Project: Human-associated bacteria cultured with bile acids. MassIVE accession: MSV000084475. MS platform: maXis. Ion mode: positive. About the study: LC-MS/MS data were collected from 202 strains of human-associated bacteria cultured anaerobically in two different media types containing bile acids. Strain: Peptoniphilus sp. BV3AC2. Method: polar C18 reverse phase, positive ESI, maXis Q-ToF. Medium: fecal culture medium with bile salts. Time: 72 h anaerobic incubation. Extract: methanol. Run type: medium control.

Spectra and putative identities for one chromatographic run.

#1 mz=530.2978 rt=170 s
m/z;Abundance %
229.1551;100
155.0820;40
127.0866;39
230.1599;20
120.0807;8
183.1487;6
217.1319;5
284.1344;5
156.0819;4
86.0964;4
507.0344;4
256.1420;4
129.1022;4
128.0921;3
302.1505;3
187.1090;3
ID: Ion C27H40N5O6+, likely [M+H]+ of C27H39N5O6; structure open. Likely class: Polypeptides.
Structure candidates for C27H39N5O6 [M+H]+, most likely first: CCC(C)C(NC(=O)C1CCCN1C(=O)C(Cc1ccccc1)NC(=O)C1CCCN1C(=O)CN)C(=O)O (0.49); CC(C)CC(NC(=O)C1CCCN1C(=O)C(Cc1ccccc1)NC(=O)C1CCCN1C(=O)CN)C(=O)O (0.21); not listed (0.30)
Peak assignments: m/z 86.0964 C5H12N+; m/z 120.0807 C8H10N+; m/z 127.0866 C6H11N2O+; m/z 155.0820 C7H11N2O2+; m/z 183.1487 C10H19N2O+; m/z 229.1551 C11H21N2O3+; m/z 284.1344 C11H18N5O4+

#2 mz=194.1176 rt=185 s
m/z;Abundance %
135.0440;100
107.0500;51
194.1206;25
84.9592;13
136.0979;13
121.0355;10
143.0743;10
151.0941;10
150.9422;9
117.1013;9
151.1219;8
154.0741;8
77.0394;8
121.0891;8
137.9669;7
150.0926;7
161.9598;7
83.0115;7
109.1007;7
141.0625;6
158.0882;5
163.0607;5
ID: Ion formula C11H16NO2+; adduct and structure open.
Peak assignments: m/z 77.0394 C6H5+; m/z 107.0500 C7H7O+; m/z 109.1007 C8H13+; m/z 135.0440 C8H7O2+

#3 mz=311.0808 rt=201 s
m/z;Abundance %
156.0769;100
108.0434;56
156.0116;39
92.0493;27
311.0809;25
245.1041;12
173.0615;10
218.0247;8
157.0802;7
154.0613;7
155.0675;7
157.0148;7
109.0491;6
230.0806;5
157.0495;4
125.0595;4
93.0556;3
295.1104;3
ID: Ion formula C12H15N4O4S+; adduct and structure open. Likely class: Benzene and substituted derivatives.
Peak assignments: m/z 92.0493 C6H6N+; m/z 154.0613 C6H8N3O2+; m/z 156.0116 C6H6NO2S+; m/z 156.0769 C6H10N3O2+; m/z 245.1041 C12H13N4O2+; m/z 311.0809 precursor

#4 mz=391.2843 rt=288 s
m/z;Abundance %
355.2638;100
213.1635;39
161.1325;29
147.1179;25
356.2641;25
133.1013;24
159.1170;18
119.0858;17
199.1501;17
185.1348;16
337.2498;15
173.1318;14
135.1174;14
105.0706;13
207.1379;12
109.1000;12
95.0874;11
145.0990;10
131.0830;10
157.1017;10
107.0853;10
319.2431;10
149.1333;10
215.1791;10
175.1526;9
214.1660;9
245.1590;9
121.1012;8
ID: [M+H-H2O]+, C24H40O5, CC(CCC(=O)O)C1CCC2C3C(O)CC4CC(O)CCC4(C)C3CC(O)C12C, cholic acid [level 2] The isomer Muricholic acid (CC(CCC(=O)O)C1CCC2C3C(O)C(O)C4CC(O)CCC4(C)C3CCC12C) fits about as well. Compound class: Steroids and steroid derivatives.
Peak assignments: m/z 105.0706 C8H9+; m/z 107.0853 C8H11+; m/z 119.0858 C9H11+; m/z 121.1012 C9H13+; m/z 133.1013 C10H13+; m/z 135.1174 C10H15+; m/z 149.1333 C11H17+; m/z 157.1017 C12H13+; m/z 159.1170 C12H15+; m/z 161.1325 C12H17+; m/z 173.1318 C13H17+; m/z 207.1379 C13H19O2+; m/z 213.1635 C16H21+; m/z 215.1791 C16H23+; m/z 319.2431 C24H31+; m/z 355.2638 C24H35O2+

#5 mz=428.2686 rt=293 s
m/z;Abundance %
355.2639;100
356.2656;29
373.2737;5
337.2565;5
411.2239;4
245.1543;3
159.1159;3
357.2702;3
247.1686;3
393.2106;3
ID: Unassigned.

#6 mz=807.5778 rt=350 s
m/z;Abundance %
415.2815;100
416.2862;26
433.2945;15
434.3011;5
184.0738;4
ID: Ion formula C48H80NaO8+; adduct and structure open. Likely class: Steroids and steroid derivatives.
Peak assignments: m/z 415.2815 C24H40NaO4+

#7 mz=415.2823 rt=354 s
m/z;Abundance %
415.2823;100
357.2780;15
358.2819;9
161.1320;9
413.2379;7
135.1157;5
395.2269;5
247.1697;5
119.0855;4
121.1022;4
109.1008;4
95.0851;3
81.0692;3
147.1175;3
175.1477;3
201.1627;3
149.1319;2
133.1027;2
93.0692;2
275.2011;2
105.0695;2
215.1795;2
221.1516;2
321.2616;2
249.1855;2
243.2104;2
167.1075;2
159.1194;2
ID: [M+Na]+ of C24H40O4: ChenoDeoxyCholic acid, CC(CCC(=O)O)C1CCC2C3C(O)CC4CC(O)CCC4(C)C3CCC12C, or an isomer much like it. Likely class: Steroids and steroid derivatives.
Structure candidates for C24H40O4 [M+Na]+, most likely first: Deoxycholic acid, CC(CCC(=O)O)C1CCC2C3CCC4CC(O)CCC4(C)C3CC(O)C12C (0.30); ChenoDeoxyCholic acid, CC(CCC(=O)O)C1CCC2C3C(O)CC4CC(O)CCC4(C)C3CCC12C (0.06); CC(CCC(=O)O)C1CCC2C3CCC4CC(O)CCC4(C)C3C(O)CC12C (0.05); Hyodeoxycholic acid, CC(CCC(=O)O)C1CCC2C3CC(O)C4CC(O)CCC4(C)C3CCC12C (0.03); not listed (0.56)
Peak assignments: m/z 81.0692 C6H9+; m/z 93.0692 C7H9+; m/z 95.0851 C7H11+; m/z 105.0695 C8H9+; m/z 109.1008 C8H13+; m/z 119.0855 C9H11+; m/z 147.1175 C11H15+; m/z 149.1319 C11H17+; m/z 161.1320 C12H17+; m/z 167.1075 C10H15O2+; m/z 175.1477 C13H19+; m/z 201.1627 C15H21+; m/z 215.1795 C16H23+; m/z 221.1516 C12H22NaO2+; m/z 243.2104 C18H27+; m/z 247.1697 C16H23O2+; m/z 249.1855 C16H25O2+; m/z 275.2011 C18H27O2+; m/z 415.2823 precursor

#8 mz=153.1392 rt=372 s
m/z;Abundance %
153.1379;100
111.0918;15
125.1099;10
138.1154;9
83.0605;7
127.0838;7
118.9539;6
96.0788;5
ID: Ion formula C9H17N2+; adduct and structure open.
Peak assignments: m/z 83.0605 C4H7N2+; m/z 111.0918 C6H11N2+; m/z 153.1379 precursor

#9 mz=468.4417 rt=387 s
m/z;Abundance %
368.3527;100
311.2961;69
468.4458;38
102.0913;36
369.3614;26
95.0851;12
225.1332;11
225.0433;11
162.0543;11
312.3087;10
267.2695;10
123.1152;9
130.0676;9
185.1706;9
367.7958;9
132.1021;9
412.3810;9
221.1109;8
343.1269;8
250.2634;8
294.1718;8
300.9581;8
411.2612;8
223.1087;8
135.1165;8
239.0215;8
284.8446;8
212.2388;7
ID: Ion formula C29H58NO3+; adduct and structure open.
Peak assignments: m/z 95.0851 C7H11+; m/z 102.0913 C5H12NO+; m/z 132.1021 C6H14NO2+; m/z 135.1165 C10H15+; m/z 267.2695 C18H35O+; m/z 311.2961 C20H39O2+; m/z 368.3527 C23H46NO2+; m/z 412.3810 C25H50NO3+; m/z 468.4458 precursor

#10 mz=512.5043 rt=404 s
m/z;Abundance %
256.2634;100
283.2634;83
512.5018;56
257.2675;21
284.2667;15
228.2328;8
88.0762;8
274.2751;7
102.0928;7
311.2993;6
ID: Ion formula C32H66NO3+; adduct and structure open.
Peak assignments: m/z 88.0762 C4H10NO+; m/z 228.2328 C14H30NO+; m/z 256.2634 C16H34NO+; m/z 274.2751 C16H36NO2+; m/z 283.2634 C18H35O2+; m/z 512.5018 precursor

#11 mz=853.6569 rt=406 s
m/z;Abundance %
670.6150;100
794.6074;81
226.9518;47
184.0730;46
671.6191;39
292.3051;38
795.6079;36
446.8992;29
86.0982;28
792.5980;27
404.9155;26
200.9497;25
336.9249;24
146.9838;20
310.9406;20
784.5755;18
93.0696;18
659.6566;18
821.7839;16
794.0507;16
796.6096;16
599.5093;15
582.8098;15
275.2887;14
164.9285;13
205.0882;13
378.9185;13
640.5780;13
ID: Unassigned.

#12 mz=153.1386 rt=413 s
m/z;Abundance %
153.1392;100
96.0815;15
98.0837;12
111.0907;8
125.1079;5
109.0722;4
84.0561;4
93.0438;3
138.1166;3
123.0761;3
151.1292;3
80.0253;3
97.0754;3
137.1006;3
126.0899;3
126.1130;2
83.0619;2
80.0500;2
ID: Ion formula C9H17N2+; adduct and structure open. Likely class: Azepanes.
Peak assignments: m/z 80.0500 C5H6N+; m/z 96.0815 C6H10N+; m/z 97.0754 C5H9N2+; m/z 111.0907 C6H11N2+; m/z 125.1079 C7H13N2+; m/z 153.1392 precursor

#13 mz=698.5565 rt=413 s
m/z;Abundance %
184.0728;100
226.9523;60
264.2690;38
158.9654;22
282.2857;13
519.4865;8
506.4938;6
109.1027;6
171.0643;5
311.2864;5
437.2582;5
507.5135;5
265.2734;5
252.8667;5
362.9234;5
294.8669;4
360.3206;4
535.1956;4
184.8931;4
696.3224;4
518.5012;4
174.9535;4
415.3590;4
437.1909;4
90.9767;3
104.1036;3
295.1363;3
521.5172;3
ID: Lipid: HexCer 18:1;O2/16:1 (C40H75NO8, [M+H]+).
Peak assignments: m/z 171.0643 C8H11O4+; m/z 264.2690 C18H34N+; m/z 506.4938 C33H64NO2+; m/z 507.5135 C34H67O2+
